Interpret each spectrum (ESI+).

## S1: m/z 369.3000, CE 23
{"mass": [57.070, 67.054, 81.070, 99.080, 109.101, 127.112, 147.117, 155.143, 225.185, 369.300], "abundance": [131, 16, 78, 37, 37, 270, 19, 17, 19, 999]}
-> Peaks explained: 225.185 C14H25O2+, 127.112 C8H15O+, 109.101 C8H13+, 99.080 C6H11O+, 81.070 C6H9+, 57.070 C4H9+. Composition C22H41O4+; not identified further. Class: Fatty Acyls. Possibly formed in the source. Eluted at 11.5 min.

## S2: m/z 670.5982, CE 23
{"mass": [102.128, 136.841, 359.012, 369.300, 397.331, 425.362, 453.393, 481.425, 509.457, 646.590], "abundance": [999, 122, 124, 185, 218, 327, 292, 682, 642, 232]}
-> Assigned ions: 509.457 C32H61O4+, 481.425 C30H57O4+, 425.362 C26H49O4+. Composition C40H80NO6+; not identified further. Eluted at 11.5 min.

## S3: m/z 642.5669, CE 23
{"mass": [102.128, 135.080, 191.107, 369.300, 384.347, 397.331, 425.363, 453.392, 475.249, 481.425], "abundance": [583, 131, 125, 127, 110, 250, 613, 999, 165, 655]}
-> Main product ions: 481.425 C30H57O4+, 453.392 C28H53O4+, 425.363 C26H49O4+, 397.331 C24H45O4+, 369.300 C22H41O4+, 135.080 C9H11O+. Composition C38H76NO6+; not identified further. Eluted at 11.7 min.

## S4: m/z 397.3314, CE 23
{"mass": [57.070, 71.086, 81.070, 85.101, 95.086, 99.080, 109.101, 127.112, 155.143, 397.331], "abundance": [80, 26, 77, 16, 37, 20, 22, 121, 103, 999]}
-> Main product ions: 155.143 C10H19O+, 127.112 C8H15O+, 95.086 C7H11+, 81.070 C6H9+, 71.086 C5H11+, 57.070 C4H9+. Composition C24H45O4+; not identified further. Class: Fatty Acyls. Possibly formed in the source. Eluted at 11.7 min.

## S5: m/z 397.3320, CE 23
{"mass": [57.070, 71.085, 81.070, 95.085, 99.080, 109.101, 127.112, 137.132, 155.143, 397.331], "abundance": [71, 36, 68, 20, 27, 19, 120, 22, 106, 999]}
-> Main product ions: 155.143 C10H19O+, 127.112 C8H15O+, 57.070 C4H9+. Composition C24H45O4+; not identified further. Possibly formed in the source. Eluted at 11.5 min.

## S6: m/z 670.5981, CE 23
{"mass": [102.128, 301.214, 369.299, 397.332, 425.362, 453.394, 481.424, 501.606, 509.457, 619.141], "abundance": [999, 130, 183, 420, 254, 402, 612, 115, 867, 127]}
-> Fragment formulas: 509.457 C32H61O4+, 481.424 C30H57O4+, 453.394 C28H53O4+, 425.362 C26H49O4+, 397.332 C24H45O4+. Composition C40H80NO6+; not identified further. Eluted at 11.6 min.

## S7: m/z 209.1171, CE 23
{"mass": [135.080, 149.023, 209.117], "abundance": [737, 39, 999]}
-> Composition C12H17O3+; not identified further. Possibly formed in the source. Eluted at 11.4 min.

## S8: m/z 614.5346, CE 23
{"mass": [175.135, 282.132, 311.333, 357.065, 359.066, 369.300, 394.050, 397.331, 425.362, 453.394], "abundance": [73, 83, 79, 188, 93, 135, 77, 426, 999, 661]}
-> C36H72NO6+; most likely C36H68O6 as [M+NH4]+. No structure assigned. Eluted at 11.8 min.

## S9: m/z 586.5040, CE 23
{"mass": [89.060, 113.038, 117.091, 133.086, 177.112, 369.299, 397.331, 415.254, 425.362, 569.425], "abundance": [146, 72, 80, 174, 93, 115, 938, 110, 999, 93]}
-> Fragments: 425.362 C26H49O4+, 397.331 C24H45O4+. Ion formula probably C34H68NO6+. Eluted at 11.8 min.

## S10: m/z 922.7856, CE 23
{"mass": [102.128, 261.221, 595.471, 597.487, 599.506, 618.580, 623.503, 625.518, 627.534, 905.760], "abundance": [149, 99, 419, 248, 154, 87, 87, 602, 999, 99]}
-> Fragment formulas: 905.760 C59H101O6+, 627.534 C41H71O4+, 625.518 C41H69O4+, 597.487 C39H65O4+, 595.471 C39H63O4+, 261.221 C18H29O+. C59H104NO6+; most likely C59H100O6 as [M+NH4]+. No structure assigned. Eluted at 11.7 min.

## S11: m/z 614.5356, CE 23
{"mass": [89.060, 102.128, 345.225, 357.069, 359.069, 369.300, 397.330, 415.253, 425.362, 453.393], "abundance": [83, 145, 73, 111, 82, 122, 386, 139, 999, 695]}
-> Fragment formulas: 453.393 C28H53O4+, 425.362 C26H49O4+, 397.330 C24H45O4+, 369.300 C22H41O4+. C36H72NO6+; most likely C36H68O6 as [M+NH4]+. No structure assigned. Class: Glycerolipids. Eluted at 11.6 min.

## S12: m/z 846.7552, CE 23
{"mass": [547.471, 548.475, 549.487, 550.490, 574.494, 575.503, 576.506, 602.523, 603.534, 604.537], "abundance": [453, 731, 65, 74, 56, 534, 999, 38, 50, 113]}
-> Peaks explained: 603.534 C39H71O4+, 575.503 C37H67O4+, 549.487 C35H65O4+, 547.471 C35H63O4+. triacylglycerol; TG 50:3; C53H96O6; [M+NH4]+. Eluted at 11.5 min.

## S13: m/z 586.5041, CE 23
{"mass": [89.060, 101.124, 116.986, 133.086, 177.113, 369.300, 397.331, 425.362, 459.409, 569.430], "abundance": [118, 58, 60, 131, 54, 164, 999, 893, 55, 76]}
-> Assigned ions: 425.362 C26H49O4+, 397.331 C24H45O4+, 369.300 C22H41O4+. Ion formula probably C34H68NO6+. Eluted at 11.6 min.

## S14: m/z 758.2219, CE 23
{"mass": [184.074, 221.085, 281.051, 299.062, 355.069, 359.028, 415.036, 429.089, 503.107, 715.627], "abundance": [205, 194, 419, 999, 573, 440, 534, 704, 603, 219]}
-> No confident match or formula. Eluted at 11.4 min.

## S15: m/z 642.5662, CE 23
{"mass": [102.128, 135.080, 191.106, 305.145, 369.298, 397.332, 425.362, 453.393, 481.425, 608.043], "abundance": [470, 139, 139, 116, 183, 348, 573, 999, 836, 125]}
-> Peaks explained: 481.425 C30H57O4+, 453.393 C28H53O4+, 425.362 C26H49O4+, 397.332 C24H45O4+, 191.106 C12H15O2+, 135.080 C9H11O+. Composition C38H76NO6+; not identified further. Class: Glycerolipids. Eluted at 11.5 min.

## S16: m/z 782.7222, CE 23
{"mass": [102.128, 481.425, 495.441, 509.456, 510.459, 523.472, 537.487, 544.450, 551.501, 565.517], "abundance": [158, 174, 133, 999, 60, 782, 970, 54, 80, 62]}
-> Fragment formulas: 537.487 C34H65O4+, 509.456 C32H61O4+. Composition C48H96NO6+; not identified further. Class: Glycerolipids. Eluted at 11.6 min.

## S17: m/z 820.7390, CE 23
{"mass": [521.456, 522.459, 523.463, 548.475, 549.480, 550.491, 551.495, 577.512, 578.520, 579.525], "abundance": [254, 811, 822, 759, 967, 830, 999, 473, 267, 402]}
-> Level 3: TG 48:2 | C51H94O6 | [M+NH4]+. Eluted at 11.4 min.

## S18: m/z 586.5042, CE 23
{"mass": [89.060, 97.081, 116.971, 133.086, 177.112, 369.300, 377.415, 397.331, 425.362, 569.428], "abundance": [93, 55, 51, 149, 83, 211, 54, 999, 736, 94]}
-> Fragments: 425.362 C26H49O4+, 397.331 C24H45O4+, 369.300 C22H41O4+. Ion formula probably C34H68NO6+. Eluted at 11.5 min.

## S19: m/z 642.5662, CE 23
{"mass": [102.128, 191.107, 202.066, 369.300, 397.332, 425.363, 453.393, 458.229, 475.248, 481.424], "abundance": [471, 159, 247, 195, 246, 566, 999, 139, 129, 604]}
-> Main product ions: 481.424 C30H57O4+, 453.393 C28H53O4+, 425.363 C26H49O4+, 397.332 C24H45O4+. Composition C38H76NO6+; not identified further. Class: Glycerolipids. Eluted at 11.9 min.

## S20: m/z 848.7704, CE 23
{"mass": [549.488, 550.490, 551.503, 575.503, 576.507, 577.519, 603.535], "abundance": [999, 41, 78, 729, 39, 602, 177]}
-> Assigned ions: 575.503 C37H67O4+, 549.488 C35H65O4+. [M+NH4]+ of TG 50:2, C53H98O6 (rule-based lipid annotation). Only the total of carbons and double bonds is known. Eluted at 11.8 min.

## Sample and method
Species: Homo sapiens
Instrument: Thermo Orbitrap Exploris 240
Sample metadata: material: cultured fibroblast cells; treatment: HCMV infection (TB40/E-GFP); strain: HFF-hTERT fibroblasts; time: 72 hours post infection; sample source: Primary human fibroblast cells (HFF)
Project: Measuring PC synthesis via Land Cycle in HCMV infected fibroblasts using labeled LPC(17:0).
